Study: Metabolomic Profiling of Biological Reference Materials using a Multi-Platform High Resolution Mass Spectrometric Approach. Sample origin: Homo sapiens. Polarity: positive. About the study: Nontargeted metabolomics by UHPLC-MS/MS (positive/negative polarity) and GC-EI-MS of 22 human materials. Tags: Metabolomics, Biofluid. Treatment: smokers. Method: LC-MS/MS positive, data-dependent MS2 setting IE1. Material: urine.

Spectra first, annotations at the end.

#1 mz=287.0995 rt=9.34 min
- 287.0999 = 100 [precursor]
- 270.0733 = 18 [C13H13NNaO4+ loss of NH3]
- 123.0528 = 10 [C4H8N2NaO+]
- 169.0582 = 5 [C5H10N2NaO3+]
- 152.0317 = 5 [C5H7NNaO3+]
- 151.0478 = 4 [C5H8N2NaO2+]
- 242.0786 = 3
- 159.0417 = 2
- 241.0952 = 1
- 269.0891 = 1
#2 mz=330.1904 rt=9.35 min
- 330.1908 = 100 [precursor]
- 151.0753 = 49 [C9H11O2+]
- 85.0283 = 25 [C4H5O2+]
- 225.1120 = 17 [C12H17O4+]
- 123.0804 = 13 [C8H11O+]
- 60.0810 = 13 [C3H10N+]
- 271.1172 = 10 [C13H19O6+ loss of C3H9N]
- 253.1069 = 7 [C13H17O5+ loss of C3H11NO]
- 169.0860 = 6 [C9H13O3+]
- 154.0862 = 4 [C8H12NO2+]
- 144.1019 = 4 [C7H14NO2+]
- 105.0698 = 4 [C8H9+]
- 152.0704 = 3 [C8H10NO2+]
- 141.0909 = 3 [C8H13O2+]
- 95.0855 = 2 [C7H11+]
- 133.0652 = 2 [C9H9O+]
- 153.0742 = 1
- 187.0965 = 1
- 167.1177 = 1
- 212.0375 = 1
- 154.0752 = 1
#3 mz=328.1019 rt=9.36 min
- 152.0705 = 100 [C8H10NO2+]
- 85.0284 = 20 [C4H5O2+]
- 287.0999 = 13
- 141.0182 = 7 [C6H5O4+]
- 328.1043 = 6 [precursor]
- 110.0600 = 5 [C6H8NO+]
- 107.0854 = 4
- 159.0289 = 4 [C6H7O5+]
- 113.0232 = 4 [C5H5O3+]
- 131.0338 = 4 [C5H7O4+]
- 251.1273 = 3
- 73.0284 = 3 [C3H5O2+]
- 149.0959 = 3
- 121.1011 = 2
- 148.0756 = 2
- 292.0816 = 2
#4 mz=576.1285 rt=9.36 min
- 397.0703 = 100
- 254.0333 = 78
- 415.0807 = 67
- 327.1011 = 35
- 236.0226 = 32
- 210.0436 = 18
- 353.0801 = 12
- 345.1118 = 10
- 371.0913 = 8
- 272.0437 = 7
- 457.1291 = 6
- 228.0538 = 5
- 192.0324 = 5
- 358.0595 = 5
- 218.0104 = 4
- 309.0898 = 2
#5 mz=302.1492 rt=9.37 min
- 285.1230 = 100 [C16H17N2O3+ loss of NH3]
- 159.0916 = 93 [C10H11N2+]
- 99.0804 = 28
- 116.0705 = 24
- 170.0600 = 22 [C11H8NO+]
- 114.0549 = 18
- 132.0807 = 17 [C9H10N+]
- 144.0808 = 16 [C10H10N+]
- 70.0651 = 14
- 302.1472 = 14 [precursor]
- 85.0647 = 12
- 130.0650 = 11
- 171.0762 = 9
- 243.1228 = 8
- 257.1279 = 8 [C15H17N2O2+ loss of CH3NO]
- 141.0910 = 6
- 172.0753 = 6
- 107.0491 = 5
- 60.0810 = 5
- 85.0284 = 5
- 149.0596 = 3
- 81.0699 = 3
- 222.0737 = 3
- 153.9990 = 2
#6 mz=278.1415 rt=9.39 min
- 261.1152 = 100 [C12H21O4S+ loss of NH3]
- 201.1119 = 35 [C10H17O4+ loss of C2H7NS]
- 137.0961 = 29 [C9H13O+]
- 183.1015 = 26 [C10H15O3+ loss of C2H9NOS]
- 165.0909 = 24 [C10H13O2+]
- 278.1416 = 14 [precursor]
- 215.0735 = 11 [C10H15O3S+ loss of C2H9NO]
- 119.0855 = 10 [C9H11+]
- 155.1065 = 9 [C9H15O2+]
- 61.0108 = 3
- 147.0805 = 3
- 173.0632 = 3
- 95.0855 = 2
#7 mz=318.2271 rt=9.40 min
- 318.2270 = 100 [precursor]
- 85.0283 = 35 [C4H5O2+]
- 241.1431 = 32 [C13H21O4+ loss of C3H11NO]
- 139.1117 = 14 [C9H15O+]
- 60.0810 = 8 [C3H10N+]
- 111.1168 = 5 [C8H15+]
- 171.0651 = 3 [C8H11O4+]
- 209.0442 = 3
- 69.0699 = 3 [C5H9+]
- 144.1018 = 2 [C7H14NO2+]
- 157.1224 = 2 [C9H17O2+]
- 259.0448 = 1
- 259.1530 = 1
- 199.0961 = 1
- 211.0496 = 1
- 125.0233 = 1
- 97.1009 = 1
- 122.0270 = 1
- 300.1232 = 1
- 213.1122 = 1
- 259.1175 = 1
#8 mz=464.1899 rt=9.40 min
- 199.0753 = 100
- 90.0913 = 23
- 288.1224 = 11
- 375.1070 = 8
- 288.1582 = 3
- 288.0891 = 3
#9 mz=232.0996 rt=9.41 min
- 130.0499 = 100 [C5H8NO3+]
- 69.0700 = 45 [C5H9+]
- 173.0632 = 28 [C8H13O2S+ loss of C2H5NO]
- 122.0270 = 23 [C3H8NO2S+]
- 84.0444 = 23 [C4H6NO+]
- 232.0958 = 23
- 127.0576 = 19 [C7H11S+]
- 190.0894 = 16 [C8H16NO2S+ loss of C2H2O]
- 88.0392 = 16 [C3H6NO2+]
- 101.0419 = 11 [C5H9S+]
- 164.0379 = 9 [C5H10NO3S+ loss of C5H8]
- 145.0680 = 9 [C7H13OS+ loss of C3H5NO2]
- 144.0840 = 7 [C7H14NS+ loss of C3H4O3]
- 186.0940 = 7 [C9H16NOS+ loss of CH2O2]
- 162.0219 = 7 [C5H8NO3S+ loss of C5H10]
- 214.0867 = 5
- 85.0287 = 4 [C4H5O2+]
- 148.0426 = 4
- 174.1272 = 4
- 105.0696 = 4
- 105.0334 = 4
- 56.0498 = 3
- 172.1342 = 3
- 190.1054 = 3
- 93.0699 = 3
- 76.0215 = 2
- 146.0269 = 2
- 60.0447 = 2
#10 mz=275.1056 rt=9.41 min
- 116.0705 = 100 [C5H10NO2+]
- 104.0528 = 18 [C4H10NS+]
- 70.0651 = 12 [C4H8N+]
- 84.0807 = 5 [C5H10N+]
- 212.1642 = 4
- 247.1110 = 4 [C10H19N2O3S+ loss of CO]
- 160.0426 = 2
- 56.0497 = 2
#11 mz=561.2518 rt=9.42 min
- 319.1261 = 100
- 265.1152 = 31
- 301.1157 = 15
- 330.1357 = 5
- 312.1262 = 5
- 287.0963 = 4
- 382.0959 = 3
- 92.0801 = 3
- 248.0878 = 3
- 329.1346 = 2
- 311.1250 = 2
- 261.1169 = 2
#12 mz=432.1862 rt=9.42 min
- 203.1065 = 100 [C13H15O2+]
- 175.1116 = 25 [C12H15O+]
- 157.1011 = 13 [C12H13+]
- 141.0181 = 11 [C6H5O4+]
- 159.0285 = 5 [C6H7O5+]
- 256.1533 = 5 [C13H22NO4+]
- 256.0967 = 4
- 85.0283 = 3
- 221.1167 = 2
#13 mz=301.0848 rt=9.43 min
- 170.0269 = 100 [C7H8NO2S+]
- 213.0690 = 89 [C9H13N2O2S+ loss of C3H4O3]
- 259.0744 = 68 [C10H15N2O4S+ loss of C2H2O]
- 255.0795 = 59 [C11H15N2O3S+ loss of CH2O2]
- 138.0549 = 48 [C7H8NO2+]
- 130.0499 = 37 [C5H8NO3+]
- 242.0479 = 36 [C10H12NO4S+ loss of C2H5NO]
- 84.0444 = 22 [C4H6NO+]
- 168.0476 = 21 [C8H10NOS+]
- 195.0587 = 16 [C9H11N2OS+]
- 88.0393 = 13 [C3H6NO2+]
- 156.1383 = 6
- 116.0706 = 6 [C5H10NO2+]
- 301.0838 = 5 [precursor]
- 283.0739 = 4
- 125.0962 = 4
- 141.0183 = 4
- 85.0284 = 3
- 97.1013 = 3
- 196.0428 = 3
- 140.0784 = 2
#14 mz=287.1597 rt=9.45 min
- 99.0804 = 100 [C6H11O+]
- 158.1175 = 74 [C8H16NO2+]
- 141.0910 = 67 [C8H13O2+]
- 147.0764 = 66 [C5H11N2O3+]
- 129.0658 = 56 [C5H9N2O2+]
- 130.0499 = 56 [C5H8NO3+]
- 287.1600 = 34 [precursor]
- 81.0699 = 30 [C6H9+]
- 95.0855 = 24 [C7H11+]
- 242.1382 = 22 [C12H20NO4+ loss of CH3NO]
- 270.1336 = 20 [C13H20NO5+ loss of NH3]
- 123.0803 = 19 [C8H11O+]
- 269.1502 = 17 [C13H21N2O4+ loss of H2O]
- 270.0737 = 17
- 101.0709 = 13 [C4H9N2O+]
- 84.0443 = 11 [C4H6NO+]
- 252.1234 = 10 [C13H18NO4+ loss of H2O + NH3]
- 123.0528 = 9
- 102.0550 = 7 [C4H8NO2+]
- 241.1549 = 5 [C12H21N2O3+ loss of CH2O2]
- 83.0604 = 5 [C4H7N2+]
- 245.0809 = 5
- 242.0793 = 4
- 269.1889 = 3
- 159.1014 = 3
- 169.0578 = 3
- 85.0284 = 3
- 151.0475 = 3
#15 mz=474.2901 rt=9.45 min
- 103.0389 = 100 [C4H7O3+]
- 133.0858 = 68 [C6H13O3+]
- 89.0596 = 61 [C4H9O2+]
- 429.2326 = 40 [C18H37O11+ loss of C2H7N]
- 177.1120 = 33 [C8H17O4+]
- 474.2907 = 26 [precursor]
- 147.0652 = 16 [C6H11O4+]
- 87.0440 = 15 [C4H7O2+]
- 131.0703 = 14 [C6H11O3+]
- 235.1172 = 12 [C10H19O6+]
- 191.0916 = 10 [C8H15O5+]
- 175.0965 = 10 [C8H15O4+]
- 207.1219 = 7 [C9H19O5+]
- 163.0964 = 7 [C7H15O4+]
- 221.1383 = 6 [C10H21O5+]
- 383.2288 = 5 [C17H35O9+ loss of C3H9NO2]
- 279.1437 = 4
- 121.0859 = 4
- 298.1442 = 3
- 119.0703 = 3
- 298.1080 = 3
- 219.1228 = 2
- 385.2056 = 2
- 107.0705 = 2
#16 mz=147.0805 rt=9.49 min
- 147.0804 = 100 [precursor]
- 119.0855 = 28 [C9H11+ loss of CO]
- 91.0542 = 27 [C7H7+ loss of C3H4O]
- 105.0699 = 10 [C8H9+ loss of C2H2O]
- 119.0492 = 10 [C8H7O+ loss of C2H4]
- 107.0491 = 6 [C7H7O+ loss of C3H4]
- 123.9644 = 5
- 124.0151 = 5
- 84.0444 = 5
- 130.0496 = 5
- 129.0701 = 4 [C10H9+ loss of H2O]
- 117.0701 = 3 [C9H9+ loss of CH2O]
- 132.0568 = 2
- 79.0543 = 2 [C6H7+ loss of C4H4O]
- 128.9507 = 2
- 55.0182 = 2 [C3H3O+ loss of C7H8]
- 145.0648 = 1
- 84.0808 = 1
- 137.0594 = 1
- 103.0543 = 1
- 69.0698 = 1
- 95.0490 = 1
- 64.9274 = 1
- 81.0700 = 1
- 87.0442 = 1
- 142.0259 = 1
- 55.0546 = 1
#17 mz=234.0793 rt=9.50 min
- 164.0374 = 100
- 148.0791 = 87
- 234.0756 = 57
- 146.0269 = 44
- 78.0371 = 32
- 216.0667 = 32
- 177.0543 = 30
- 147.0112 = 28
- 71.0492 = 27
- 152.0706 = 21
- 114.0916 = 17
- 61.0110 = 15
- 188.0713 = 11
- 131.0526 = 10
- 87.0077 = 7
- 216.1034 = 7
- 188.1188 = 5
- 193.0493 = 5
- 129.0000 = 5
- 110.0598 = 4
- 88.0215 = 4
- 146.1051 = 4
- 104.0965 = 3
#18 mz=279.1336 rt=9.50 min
- 175.1230 = 100 [C11H15N2+]
- 148.1121 = 59 [C10H14N+]
- 122.0600 = 40 [C7H8NO+]
- 237.1233 = 32 [C12H17N2O3+ loss of C2H2O]
- 192.1016 = 26 [C11H14NO2+ loss of C3H5NO2]
- 191.1180 = 24 [C11H15N2O+ loss of C3H4O3]
- 219.1130 = 22 [C12H15N2O2+ loss of C2H4O2]
- 82.0651 = 22 [C5H8N+]
- 134.0965 = 20 [C9H12N+]
- 146.0963 = 20 [C10H12N+]
- 279.1336 = 18 [precursor]
- 128.0705 = 18 [C6H10NO2+]
- 84.0809 = 11 [C5H10N+]
- 251.1391 = 10 [C13H19N2O3+ loss of CO]
- 209.1280 = 10 [C11H17N2O2+ loss of C3H2O2]
- 86.0963 = 10 [C5H12N+]
- 148.0755 = 10 [C9H10NO+]
- 163.1229 = 9 [C10H15N2+]
- 233.1281 = 8 [C13H17N2O2+ loss of CH2O2]
- 94.0650 = 8 [C6H8N+]
- 120.0807 = 7 [C8H10N+]
- 174.0913 = 7 [C11H12NO+]
- 161.1075 = 7 [C10H13N2+]
- 176.1070 = 6 [C11H14NO+]
- 158.0964 = 6 [C11H12N+]
- 126.0915 = 6 [C7H12NO+]
- 133.1014 = 6 [C10H13+]
- 170.0814 = 5 [C8H12NO3+]
#19 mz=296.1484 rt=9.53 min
- 85.0284 = 100 [C4H5O2+]
- 237.0755 = 87 [C12H13O5+ loss of C3H9N]
- 296.1490 = 75 [precursor]
- 153.0546 = 53 [C8H9O3+]
- 135.0440 = 28 [C8H7O2+]
- 156.0768 = 22
- 110.0711 = 9
- 60.0810 = 7 [C3H10N+]
- 144.1018 = 3
#20 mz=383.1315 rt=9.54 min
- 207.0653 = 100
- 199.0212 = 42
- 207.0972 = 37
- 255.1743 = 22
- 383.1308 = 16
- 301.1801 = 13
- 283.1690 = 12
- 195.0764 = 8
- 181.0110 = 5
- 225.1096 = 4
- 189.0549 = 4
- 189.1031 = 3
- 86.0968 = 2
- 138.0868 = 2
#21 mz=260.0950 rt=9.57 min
- 260.0943 = 100 [precursor]
- 156.1019 = 39 [C8H14NO2+]
- 138.0912 = 39 [C8H12NO+]
- 139.0753 = 26 [C8H11O2+]
- 216.1052 = 24 [C10H18NO2S+ loss of CO2]
- 200.0741 = 23 [C9H14NO2S+ loss of C2H4O2]
- 155.0524 = 12 [C8H11OS+]
- 242.0832 = 11
- 224.1641 = 11
- 127.0577 = 9 [C7H11S+]
- 174.0580 = 9 [C7H12NO2S+ loss of C4H6O2]
- 214.0900 = 9 [C10H16NO2S+ loss of CH2O2]
- 112.1121 = 8 [C7H14N+]
- 125.0420 = 8 [C7H9S+]
- 95.0856 = 7 [C7H11+]
- 96.0443 = 7 [C5H6NO+]
- 212.1644 = 7
- 71.0491 = 7 [C4H7O+]
- 196.0793 = 7 [C10H14NOS+ loss of CH2O2 + H2O]
- 105.0005 = 7 [C3H5O2S+]
- 76.0215 = 6 [C2H6NS+]
- 85.0105 = 6 [C4H5S+]
- 88.0394 = 6 [C3H6NO2+]
- 153.0366 = 6 [C8H9OS+]
- 99.0262 = 6 [C5H7S+]
- 243.0688 = 6 [C11H15O4S+ loss of NH3]
- 170.0992 = 6 [C9H16NS+ loss of C2H2O4]
- 153.0732 = 5 [C9H13S+]
#22 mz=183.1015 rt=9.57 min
- 183.1007 = 100 [precursor]
- 137.0960 = 67 [C9H13O+ loss of CH2O2]
- 95.0855 = 53 [C7H11+ loss of C3H4O3]
- 165.0907 = 52 [C10H13O2+ loss of H2O]
- 155.1064 = 47 [C9H15O2+ loss of CO]
- 138.0629 = 44
- 113.0231 = 37 [C5H5O3+ loss of C5H10]
- 123.0802 = 35 [C8H11O+ loss of C2H4O2]
- 137.0598 = 31 [C8H9O2+ loss of C2H6O]
- 109.0647 = 28 [C7H9O+ loss of C3H6O2]
- 119.0853 = 27 [C9H11+ loss of CH2O2 + H2O]
- 165.1026 = 25
- 113.9637 = 25
- 109.1012 = 25 [C8H13+ loss of C2H2O3]
- 108.0520 = 23
- 125.0600 = 23 [C7H9O2+ loss of C3H6O]
- 155.0821 = 22
- 131.9741 = 18
- 93.0698 = 18 [C7H9+ loss of C3H6O3]
- 81.0699 = 18 [C6H9+]
- 139.0753 = 16 [C8H11O2+ loss of C2H4O]
- 105.0701 = 15 [C8H9+ loss of C2H6O3]
- 113.0594 = 14 [C6H9O2+ loss of C4H6O]
- 99.0440 = 14 [C5H7O2+ loss of C5H8O]
- 147.0803 = 14 [C10H11O+ loss of 2 H2O]
- 57.0338 = 13 [C3H5O+]
- 159.9696 = 12
- 107.0490 = 12 [C7H7O+ loss of C3H8O2]

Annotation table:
1 (287.0995): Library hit: Phenylacetylglutamine; C13H16N2O4; [M+Na]+; N=C(O)CCC(N=C(O)Cc1ccccc1)C(=O)O. A positional isomer or stereoisomer could give the same spectrum. (Carboxylic acids and derivatives)
2 (330.1904): Lipid: CAR 9:2;O2 (C16H27NO6, [M+H]+).
3 (328.1019): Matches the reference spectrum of Acetaminophen glucuronide. Formula C14H17NO8, ion [M+H]+, structure CC(O)=Nc1ccc(OC2OC(C(=O)O)C(O)C(O)C2O)cc1. Isomers are not excluded. Compound class: Organic oxygen compounds / Organooxygen compounds.
4 (576.1285): Not annotated.
5 (302.1492): [M+H]+ of C16H19N3O3. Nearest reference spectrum trp-pro, NC(Cc1c[nH]c2ccccc12)C(=O)N1CCCC1C(=O)O; the fit is partial, so an isomer is as likely. Compound class: Carboxylic acids and derivatives.
6 (278.1415): Ion C12H24NO4S+, likely [M+NH4]+ of C12H20O4S; structure open.
7 (318.2271): Fragments are those of a acylcarnitine. Mass fits CAR 9:0;O, C16H31NO5, as [M+H]+. Only the carbons, unsaturation and extra oxygens of the chain are known.
8 (464.1899): No confident match or formula.
9 (232.0996): The ion is C10H18NO3S+. Class: Carboxylic acids and derivatives.
10 (275.1056): Ion C11H19N2O4S+, likely [M+H]+ of C11H18N2O4S; structure open. Class: Carboxylic acids and derivatives.
Candidates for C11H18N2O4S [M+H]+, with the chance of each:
- CSCCC(NC=O)C(=O)N1CCCC1C(=O)O (in silico): 0.23
- none of these: 0.77
11 (561.2518): Unassigned.
12 (432.1862): Ion C19H30NO10+, likely [M+NH4]+ of C19H26O10; structure open.
13 (301.0848): Ion C12H17N2O5S+, likely [M+H]+ of C12H16N2O5S; structure open. Class: Carboxylic acids and derivatives.
14 (287.1597): Ion C13H23N2O5+, likely [M+H]+ of C13H22N2O5; structure open. Class: Carboxylic acids and derivatives.
15 (474.2901): Ion C20H44NO11+, likely [M+NH4]+ of C20H40O11; structure open. Confidence 0.97.
Candidates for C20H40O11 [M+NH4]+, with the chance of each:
- CCOC(=O)COCCOCCOCCOCCOCCOCCOCCOCCO (in silico): 0.19
- none of these: 0.81
16 (147.0805): The ion is C10H11O+. Confidence 1.00.
17 (234.0793): Not annotated.
18 (279.1336): Tentative composition C14H19N2O4+.
19 (296.1484): The ion is C15H22NO5+.
20 (383.1315): Not annotated.
21 (260.0950): The ion is C11H18NO4S+.
22 (183.1015): The ion is C10H15O3+. Confidence 0.98.
